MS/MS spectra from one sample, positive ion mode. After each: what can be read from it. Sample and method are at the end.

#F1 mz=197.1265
Dominant (above 50% of base peak): m/z 197.1269 [C10H17N2O2+ precursor] / 86.0957 [C5H12N+] / 84.0437 [C4H6NO+]
Major (15-50%): m/z 180.1002 [C10H14NO2+] / 179.1165 [C10H15N2O+] / 152.1055 [C9H14NO+] / 152.0693 [C8H10NO2+] / 151.0854 [C8H11N2O+] / 138.0901 [C8H12NO+] / 129.0647 [C5H9N2O2+] / 113.0696 [C5H9N2O+] / 108.0435 [C6H6NO+] / 94.0279 [C5H4NO+] / 84.0801 [C5H10N+]
Interpretation: Ion formula C10H17N2O2+; adduct and structure open. RT = 113 s

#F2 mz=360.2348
Dominant (above 50% of base peak): m/z 360.2348 [C18H34NO6+ precursor] / 146.1162 [C7H16NO2+]
Major (15-50%): m/z 260.1466 [C12H22NO5+] / 159.0638 [C7H11O4+] / 123.1156 [C9H15+] / 102.0904 [C5H12NO+]
Minor (4-15%): m/z 220.1160 [C9H18NO5+] / 115.0379 [C5H7O3+] / 106.0853 [C4H12NO2+] / 84.0801 [C5H10N+] / 81.0693 [C6H9+]
Trace (below 4%): m/z 172.1313 [C9H18NO2+] / 110.0703 / 99.0431 [C5H7O2+]
Interpretation: Likely formula C18H33NO6 ([M+H]+, ion C18H34NO6+). Class: Fatty Acyls. RT = 113 s.
Possible structures for C18H33NO6 [M+H]+ (probability): COC(=O)CCC(=O)OCCOCCN1C(C)(C)CC(O)CC1(C)C (in silico), p=0.13 | COC(=O)CCC(=O)OC1CC(C)(C)N(OCC(C)(C)O)C(C)(C)C1, p=0.07 | other, p=0.80

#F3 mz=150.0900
Dominant (above 50% of base peak): m/z 150.0900 [C9H12NO+ precursor]
Major (15-50%): m/z 91.0534 [C7H7+]
Trace (below 4%): m/z 132.0795 [C9H10N+] / 132.0630 / 122.0953 [C8H12N+] / 122.0783 / 122.0585 [C7H8NO+] / 122.0183 / 117.0564 / 108.0798 [C7H10N+] / 105.0688 [C8H9+] / 105.0519 / 94.0643 [C6H8N+] / 80.0489 [C5H6N+]
Interpretation: Ion formula C9H12NO+; adduct and structure open. Class: Benzene and substituted derivatives. RT = 113 s

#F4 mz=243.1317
Dominant (above 50% of base peak): m/z 197.1266 [C10H17N2O2+] / 132.1007 [C6H14NO2+] / 102.0904 [C5H12NO+] / 86.0957 [C5H12N+] / 84.0438 [C4H6NO+]
Major (15-50%): m/z 197.1057 / 123.1156 [C9H15+]
Minor (4-15%): m/z 243.1297 [C11H19N2O4+ precursor] / 149.1059 [C9H13N2+] / 141.0644 [C6H9N2O2+] / 129.0645 [C5H9N2O2+] / 128.1057 [C7H14NO+] / 84.0800 [C5H10N+] / 81.0692 [C6H9+]
Interpretation: Ion formula C11H19N2O4+; adduct and structure open. Class: Carboxylic acids and derivatives. RT = 115 s

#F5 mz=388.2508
Dominant (above 50% of base peak): m/z 133.0847 [C6H13O3+ (piece *CCOCCOCCO)] / 89.0589 [C4H9O2+ (piece *CCOCCO)]
Major (15-50%): m/z 371.2242 [C16H35O9+] / 177.1106 [C8H17O4+ (piece *CCOCCOCCOCCO)]
Minor (4-15%): m/z 283.1720 [C12H27O7+ (piece *OCCOCCOCCOCCOCCOCCO)]
Trace (below 4%): m/z 327.1982 / 221.1368 / 195.1206 / 136.0743 / 131.0695 / 120.0796 / 107.0695 / 87.0433 / 86.0958
Interpretation: C16H34O9, seen as [M+NH4]+; assigned to Octaethylene glycol, OCCOCCOCCOCCOCCOCCOCCOCCO. Class: Organooxygen compounds. RT = 115 s.
Possible structures for C16H34O9 [M+NH4]+ (probability): Octaethylene glycol, OCCOCCOCCOCCOCCOCCOCCOCCO, p=0.91 | other, p=0.09

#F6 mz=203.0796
Dominant (above 50% of base peak): m/z 203.0794 [C11H11N2O2+ precursor]
Minor (4-15%): m/z 134.0587 [C8H8NO+] / 107.0481 [C7H7O+]
Trace (below 4%): m/z 186.0532 [C11H8NO2+] / 175.0848 [C10H11N2O+] / 160.0742 [C10H10NO+] / 119.0479 [C8H7O+] / 106.0641 [C7H8N+]
Interpretation: Likely formula C11H10N2O2 ([M+H]+, ion C11H11N2O2+). RT = 116 s.
Possible structures for C11H10N2O2 [M+H]+ (probability): 4-[(4-hydroxyphenyl)methylidene]-2-methyl-1H-imidazol-5-one, CC1=NC(=Cc2ccc(O)cc2)C(=O)N1, p=0.49 | 4-[(4-hydroxyphenyl)methylidene]-3-methyl-1H-pyrazol-5-one, CC1=NNC(=O)C1=Cc1ccc(O)cc1, p=0.04 | other, p=0.47

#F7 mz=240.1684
Dominant (above 50% of base peak): m/z 127.0854 [C6H11N2O+]
Major (15-50%): m/z 183.1475 [C10H19N2O+] / 155.0801 [C7H11N2O2+]
Minor (4-15%): m/z 240.1672 [C12H22N3O2+ precursor] / 223.1420 [C12H19N2O2+] / 86.0957 [C5H12N+]
Trace (below 4%): m/z 194.0936 / 169.1319 / 165.1368 / 143.1162 / 141.0644 / 130.0640 / 114.0906 / 109.0751
Interpretation: Ion formula C12H22N3O2+; adduct and structure open. Class: Carboxylic acids and derivatives. RT = 117 s

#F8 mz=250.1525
Dominant (above 50% of base peak): m/z 250.1528 [C13H20N3O2+ precursor]
Minor (4-15%): m/z 153.1008 [C8H13N2O+] / 139.0853 [C7H11N2O+]
Trace (below 4%): m/z 209.1267 [C11H17N2O2+] / 141.1009 [C7H13N2O+] / 136.0744 [C8H10NO+] / 123.1157 [C9H15+] / 116.1060 [C6H14NO+] / 112.0745 [C6H10NO+] / 111.0906 [C6H11N2+] / 108.0799 [C7H10N+] / 102.0904 [C5H12NO+] / 98.0591 [C5H8NO+] / 84.0801 [C5H10N+]
Interpretation: Likely formula C13H19N3O2 ([M+H]+, ion C13H20N3O2+). RT = 119 s

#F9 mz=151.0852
Dominant (above 50% of base peak): m/z 151.0851 [C8H11N2O+ precursor]
Minor (4-15%): m/z 123.0541 [C6H7N2O+] / 109.0751 [C6H9N2+] / 108.0434 [C6H6NO+] / 94.0279 [C5H4NO+]
Trace (below 4%): m/z 141.0645 / 134.0587 [C8H8NO+] / 133.0746 [C8H9N2+] / 128.0181 / 123.0903 [C7H11N2+] / 123.0793 / 106.0641 [C7H8N+] / 95.0595 [C5H7N2+] / 81.0441 [C4H5N2+]
Interpretation: Ion formula C8H11N2O+; adduct and structure open. RT = 119 s

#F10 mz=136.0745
Dominant (above 50% of base peak): m/z 136.0745 [C8H10NO+ precursor]
Major (15-50%): m/z 91.0534 [C7H7+]
Minor (4-15%): m/z 118.0639 [C8H8N+] / 108.0798 [C7H10N+]
Trace (below 4%): m/z 126.0537 / 119.0479 [C8H7O+] / 117.0562 [C8H7N+•] / 108.0434 [C6H6NO+] / 94.0644 [C6H8N+] / 80.0489 [C5H6N+]
Interpretation: Ion formula C8H10NO+; adduct and structure open. RT = 119 s

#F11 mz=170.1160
Dominant (above 50% of base peak): m/z 170.1159 [C9H16NO2+ precursor] / 125.0949 [C8H13O+] / 124.1109 [C8H14N+] / 107.0845 [C8H11+] / 97.1003 [C7H13+] / 83.0849 [C6H11+]
Major (15-50%): m/z 153.0896 [C9H13O2+] / 152.1055 [C9H14NO+] / 142.1213 [C8H16NO+] / 135.0791 [C9H11O+] / 93.0690 [C7H9+] / 81.0692 [C6H9+] / 79.0536 [C6H7+]
Minor (4-15%): m/z 100.1111 [C6H14N+]
Interpretation: Ion formula C9H16NO2+; adduct and structure open. RT = 120 s

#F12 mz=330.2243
Dominant (above 50% of base peak): m/z 116.1059 [C6H14NO+]
Major (15-50%): m/z 330.2242 [C17H32NO5+ precursor] / 123.1156 [C9H15+]
Minor (4-15%): m/z 142.1214 [C8H16NO+] / 115.0379 [C5H7O3+] / 84.0801 [C5H10N+] / 81.0693 [C6H9+] / 76.0752 [C3H10NO+]
Trace (below 4%): m/z 198.1832 / 133.0481 / 120.0795 / 95.0847 / 86.0958
Interpretation: Likely formula C17H31NO5 ([M+H]+, ion C17H32NO5+). Class: Fatty Acyls. RT = 121 s.
Possible structures for C17H31NO5 [M+H]+ (probability): COCCN1C(C)(C)CC(OC(=O)CCCC(=O)O)CC1(C)C (in silico), p=0.09 | COCCN1C(C)(C)CC(OC(=O)CCC(=O)OC)CC1(C)C (in silico), p=0.06 | other, p=0.85

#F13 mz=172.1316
Dominant (above 50% of base peak): m/z 109.1002 [C8H13+]
Minor (4-15%): m/z 155.1052 [C9H15O2+] / 137.0948 [C9H13O+] / 119.0844 [C9H11+] / 111.0794 [C7H11O+] / 95.0846 [C7H11+] / 83.0849 [C6H11+] / 81.0693 [C6H9+]
Trace (below 4%): m/z 172.1314 [C9H18NO2+ precursor] / 148.9758 / 130.9651 / 93.0690 / 91.0534 / 85.0641
Interpretation: Likely formula C9H14O2 ([M+NH4]+, ion C9H18NO2+). RT = 127 s

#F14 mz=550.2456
Dominant (above 50% of base peak): m/z 136.0743 [C8H10NO+]
Major (15-50%): m/z 239.1003 [C11H15N2O4+] / 223.1056 [C11H15N2O3+]
Minor (4-15%): m/z 429.2090 / 312.1519 [C14H22N3O5+] / 251.1000 [C12H15N2O4+] / 225.1212 [C11H17N2O3+] / 205.0951 [C11H13N2O2+] / 197.1264 [C10H17N2O2+] / 86.0956 [C5H12N+]
Trace (below 4%): m/z 222.0740 / 188.0686 / 177.1005 / 119.0479
Interpretation: Likely formula C25H35N5O9 ([M+H]+, ion C25H36N5O9+). Class: Polypeptides. RT = 127 s.
Possible structures for C25H35N5O9 [M+H]+ (probability): CC(C)CC(NC(=O)C1CCC(=O)N1)C(=O)NC(CO)C(=O)NC(Cc1ccc(O)cc1)C(=O)NCC(=O)O (in silico), p=0.12 | CCC(C)C(NC(=O)C1CCC(=O)N1)C(=O)NC(CO)C(=O)NC(Cc1ccc(O)cc1)C(=O)NCC(=O)O (in silico), p=0.04 | other, p=0.84

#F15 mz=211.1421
Dominant (above 50% of base peak): m/z 112.0747 [C6H10NO+]
Major (15-50%): m/z 211.1425 [C11H19N2O2+ precursor] / 140.0693 [C7H10NO2+]
Minor (4-15%): m/z 193.0949 / 165.1006 [C9H13N2O+] / 127.0854 [C6H11N2O+] / 118.0851 [C5H12NO2+] / 101.0588 [C5H9O2+] / 98.0592 [C5H8NO+] / 94.0279 [C5H4NO+] / 86.0957 [C5H12N+]
Trace (below 4%): m/z 183.1476 / 166.1210 / 155.0801
Interpretation: Ion formula C11H19N2O2+; adduct and structure open. RT = 130 s

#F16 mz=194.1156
Dominant (above 50% of base peak): m/z 194.1152 [C11H16NO2+ precursor] / 166.1211 [C10H16NO+]
Major (15-50%): m/z 135.0428 [C8H7O2+]
Minor (4-15%): m/z 176.1052 [C11H14NO+] / 176.0688 / 151.0977 / 148.1107 [C10H14N+]
Trace (below 4%): m/z 179.0917 / 166.0840 [C9H12NO2+] / 148.0743 [C9H10NO+] / 135.0788 [C9H11O+] / 122.0951 / 107.0483 [C7H7O+] / 105.0687
Interpretation: Ion formula C11H16NO2+; adduct and structure open. RT = 131 s

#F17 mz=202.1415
Dominant (above 50% of base peak): m/z 167.1052 [C10H15O2+]
Major (15-50%): m/z 149.0948 [C10H13O+] / 107.0845 [C8H11+]
Minor (4-15%): m/z 185.1157 [C10H17O3+] / 139.1104 [C9H15O+] / 131.0842 [C10H11+] / 121.1001 [C9H13+] / 109.0638 [C7H9O+]
Trace (below 4%): m/z 184.1313 / 184.0735 / 105.0688 / 102.0904 / 95.0849 / 93.0694
Interpretation: Likely formula C10H16O3 ([M+NH4]+, ion C10H20NO3+). Class: Lactones. RT = 132 s.
Possible structures for C10H16O3 [M+NH4]+ (probability): CC(=O)CCCCC1CCC(=O)O1 (in silico), p=0.17 | CC(=O)CCC1CC(=O)OC1(C)C, p=0.03 | 6,6-dimethyl-5-(2-oxopropyl)oxan-2-one, CC(=O)CC1CCC(=O)OC1(C)C, p=0.03 | other, p=0.77

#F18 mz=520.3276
Dominant (above 50% of base peak): m/z 136.0745 / 133.0847 [C6H13O3+] / 120.0797 / 89.0590 [C4H9O2+] / 86.0958
Major (15-50%): m/z 213.1211 / 193.0960 / 183.1474 / 177.1108 [C8H17O4+] / 171.0747 / 155.0799 / 110.0703 / 86.0595
Minor (4-15%): m/z 127.0854
Interpretation: Ion formula C22H50NO12+; adduct and structure open. Class: Organooxygen compounds. RT = 134 s

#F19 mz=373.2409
Dominant (above 50% of base peak): m/z 157.1321 [C8H17N2O+] / 86.0957 [C5H12N+]
Major (15-50%): m/z 214.0986 / 189.1216 [C8H17N2O3+] / 185.1266 [C9H17N2O2+] / 143.1165 [C7H15N2O+]
Minor (4-15%): m/z 312.1885 [C15H26N3O4+] / 242.1477 [C11H20N3O3+] / 242.0938 / 171.1114 [C8H15N2O2+] / 132.1007 [C6H14NO2+] / 120.0797 [C8H10N+] / 101.0159 / 84.0801 [C5H10N+]
Interpretation: Likely formula C17H32N4O5 ([M+H]+, ion C17H33N4O5+). Class: Polypeptides. RT = 134 s

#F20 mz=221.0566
Dominant (above 50% of base peak): m/z 221.0568 [C10H10ClN4+ precursor]
Major (15-50%): m/z 186.0881 [C10H10N4+•] / 185.0804 [C10H9N4+]
Minor (4-15%): m/z 108.0671
Trace (below 4%): m/z 170.0698 / 169.0618 / 159.0779 / 107.0593
Interpretation: Likely formula C10H9ClN4 ([M+H]+, ion C10H10ClN4+). RT = 135 s.
Possible structures for C10H9ClN4 [M+H]+ (probability): 4-N-(6-chloropyridazin-3-yl)benzene-1,4-diamine, Nc1ccc(Nc2ccc(Cl)nn2)cc1, p=0.23 | 4-N-(5-chloropyrimidin-2-yl)benzene-1,4-diamine, Nc1ccc(Nc2ncc(Cl)cn2)cc1, p=0.04 | Nc1ccc(Nc2nccc(Cl)n2)cc1 (in silico), p=0.03 | other, p=0.70

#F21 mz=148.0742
Dominant (above 50% of base peak): m/z 131.0479 [C9H7O+]
Major (15-50%): m/z 148.0743 [C9H10NO+ precursor] / 103.0532 [C8H7+]
Minor (4-15%): m/z 105.0689 [C8H9+]
Trace (below 4%): m/z 106.0642
Interpretation: Ion formula C9H10NO+; adduct and structure open. Class: Cinnamic acids and derivatives. RT = 140 s

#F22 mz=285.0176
Dominant (above 50% of base peak): m/z 156.0099 [C6H6NO2S+ (piece *S(=O)(=O)c1ccc(N)cc1)]
Major (15-50%): m/z 285.0178 [C10H10ClN4O2S+ precursor] / 108.0433 [C6H6NO+]
Minor (4-15%): m/z 92.0486 [C6H6N+ (piece *c1ccc(N)cc1)]
Trace (below 4%): m/z 130.0154 / 110.0590 / 79.0172
Interpretation: C10H9ClN4O2S, seen as [M+H]+; assigned to Sulfachloropyridazine, Nc1ccc(S(=O)(=O)Nc2ccc(Cl)nn2)cc1. Class: Benzene and substituted derivatives. RT = 141 s.
Possible structures for C10H9ClN4O2S [M+H]+ (probability): Sulfachloropyridazine, Nc1ccc(S(=O)(=O)Nc2ccc(Cl)nn2)cc1, p=0.91 | Sulfaclozine, Nc1ccc(S(=O)(=O)Nc2cncc(Cl)n2)cc1, p=0.04 | other, p=0.05

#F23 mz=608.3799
Dominant (above 50% of base peak): m/z 133.0846 [C6H13O3+] / 89.0590 [C4H9O2+]
Major (15-50%): m/z 177.1109 [C8H17O4+] / 86.0957
Minor (4-15%): m/z 171.0746 / 155.0802 / 136.0744 / 129.1010 / 127.0858 / 120.0797 / 115.0857 / 110.0702 / 87.0434 [C4H7O2+] / 86.0594
Interpretation: Ion formula C26H58NO14+; adduct and structure open. Class: Organooxygen compounds. RT = 142 s

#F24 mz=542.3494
Dominant (above 50% of base peak): m/z 229.1526 [C11H21N2O3+]
Major (15-50%): m/z 185.1631 [C10H21N2O+] / 86.0957 [C5H12N+]
Minor (4-15%): m/z 524.3417 [C26H46N5O6+] / 330.1990 [C15H28N3O5+] / 314.2045 [C15H28N3O4+] / 312.1878 [C15H26N3O4+] / 213.1576 [C11H21N2O2+] / 199.1053 [C9H15N2O3+] / 181.0955 [C9H13N2O2+] / 171.1110 [C8H15N2O2+] / 153.1010 [C8H13N2O+] / 120.0797 [C8H10N+]
Trace (below 4%): m/z 86.0594
Interpretation: Likely formula C26H47N5O7 ([M+H]+, ion C26H48N5O7+). Class: Polypeptides. RT = 144 s

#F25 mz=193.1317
Dominant (above 50% of base peak): m/z 193.1317 [C11H17N2O+ precursor] / 105.0689 [C8H9+]
Major (15-50%): m/z 109.0638 [C7H9O+]
Minor (4-15%): m/z 151.1104 [C10H15O+] / 151.0852 [C8H11N2O+]
Trace (below 4%): m/z 150.1263 / 149.0952 / 133.1000 / 108.0797 [C7H10N+] / 103.0534 / 93.0692 / 91.0534 / 79.0537
Interpretation: Ion formula C11H17N2O+; adduct and structure open. RT = 147 s

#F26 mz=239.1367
Dominant (above 50% of base peak): m/z 239.1340 / 139.0853 [C7H11N2O+]
Minor (4-15%): m/z 221.1276 [C12H17N2O2+] / 193.1326 [C11H17N2O+]
Trace (below 4%): m/z 211.1210 / 197.1063 / 194.1354 / 179.1160 / 179.0799 / 138.0904 / 137.0699 / 125.0699
Interpretation: Likely formula C12H18N2O3 ([M+H]+, ion C12H19N2O3+). RT = 148 s

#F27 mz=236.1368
Dominant (above 50% of base peak): m/z 193.1318 [C11H17N2O+]
Major (15-50%): m/z 236.1376 [C12H18N3O2+ precursor] / 159.0638 / 109.0638 [C7H9O+] / 105.0689 [C8H9+]
Minor (4-15%): m/z 113.0586 [C6H9O2+]
Trace (below 4%): m/z 219.1106 / 218.1143 / 191.1162 / 151.1102 / 151.0852 / 123.0541 / 108.0797 / 108.0433
Interpretation: Ion formula C12H18N3O2+; adduct and structure open. RT = 149 s

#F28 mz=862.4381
Dominant (above 50% of base peak): m/z 862.4385 [C43H60N9O10+ precursor] / 372.1844 / 245.1261 [C14H17N2O2+] / 226.1167 [C10H16N3O3+] / 217.1317 [C13H17N2O+] / 197.1265 [C10H17N2O2+] / 169.1320 [C9H17N2O+] / 120.0797 [C8H10N+]
Major (15-50%): m/z 392.1933 / 355.1581 / 344.1942 [C19H26N3O3+] / 258.1058 [C10H16N3O5+] / 257.1220 / 115.0856 [C5H11N2O+]
Interpretation: Likely formula C43H59N9O10 ([M+H]+, ion C43H60N9O10+). RT = 152 s.
Possible structures for C43H59N9O10 [M+H]+ (probability): CC(C)C(N)C(=O)N1CCCC1C(=O)NC(Cc1ccccc1)C(=O)NC(Cc1ccccc1)C(=O)N1CCCC1C(=O)NC(CCC(N)=O)C(=O)NC(CCC(N)=O)C(=O)O (in silico), p=0.21 | other, p=0.79

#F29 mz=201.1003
Dominant (above 50% of base peak): m/z 201.1003 [C12H13N2O+ precursor] / 123.0542 [C6H7N2O+]
Minor (4-15%): m/z 95.0596 [C5H7N2+]
Trace (below 4%): m/z 173.1057 / 141.0645 / 91.0534 / 83.0598
Interpretation: Likely formula C12H12N2O ([M+H]+, ion C12H13N2O+). RT = 153 s.
Possible structures for C12H12N2O [M+H]+ (probability): 3-benzyl-5-methyl-1H-pyrazin-2-one, Cc1c[nH]c(=O)c(Cc2ccccc2)n1, p=0.19 | Cc1cnc(Cc2ccccc2)c(=O)[nH]1 (in silico), p=0.04 | other, p=0.77

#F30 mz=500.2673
Dominant (above 50% of base peak): m/z 117.0647 [C4H9N2O2+] / 86.0957 [C5H12N+]
Major (15-50%): m/z 369.1743 [C16H25N4O6+] / 351.1638 [C16H23N4O5+] / 341.1799 [C15H25N4O5+] / 258.1422 [C11H20N3O4+] / 256.1635 [C12H22N3O3+] / 225.1219 [C11H17N2O3+] / 219.1324 [C9H19N2O4+] / 197.1267 [C10H17N2O2+] / 185.1264 [C9H17N2O2+] / 145.0593 [C5H9N2O3+] / 132.1006 [C6H14NO2+] / 120.0798 [C8H10N+]
Interpretation: Likely formula C22H37N5O8 ([M+H]+, ion C22H38N5O8+). Class: Polypeptides. RT = 153 s

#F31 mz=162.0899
Dominant (above 50% of base peak): m/z 162.0899 [C10H12NO+ precursor] / 131.0479 [C9H7O+]
Minor (4-15%): m/z 105.0689 [C8H9+] / 103.0532 [C8H7+]
Trace (below 4%): m/z 145.0636 / 144.0793 / 134.0589 / 120.0795 / 117.0686 / 84.9591
Interpretation: Ion formula C10H12NO+; adduct and structure open. RT = 154 s

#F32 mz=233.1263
Dominant (above 50% of base peak): m/z 233.1261 [C13H17N2O2+ precursor]
Major (15-50%): m/z 215.1161 [C13H15N2O+] / 113.0699 [C5H9N2O+]
Minor (4-15%): m/z 120.0798 [C8H10N+]
Trace (below 4%): m/z 216.0998 / 215.0800 / 205.1315 [C12H17N2O+] / 191.1160 / 188.1046 [C12H14NO+] / 172.1103 / 162.0896 [C10H12NO+] / 159.1026 / 131.0480 [C9H7O+] / 91.0533
Interpretation: Likely formula C13H16N2O2 ([M+H]+, ion C13H17N2O2+). RT = 154 s

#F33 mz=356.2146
Dominant (above 50% of base peak): m/z 132.1008 [C6H14NO2+] / 86.0957 [C5H12N+]
Major (15-50%): m/z 197.1266 [C10H17N2O2+]
Minor (4-15%): m/z 225.1220 [C11H17N2O3+] / 84.0438 [C4H6NO+]
Trace (below 4%): m/z 325.1416 / 294.1213 / 197.1641 / 168.1372 / 141.0644 / 129.0647 / 116.0697 / 98.0956 / 87.0990
Interpretation: Ion formula C17H30N3O5+; adduct and structure open. RT = 157 s

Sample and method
Source: Homo sapiens
Instrument: Q Exactive
Material: tooth powder
Clinical group: no disease reported
Extract: methanol-water (1:1)
Method: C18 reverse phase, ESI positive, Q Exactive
Study: phase2 1000 teeth
Repository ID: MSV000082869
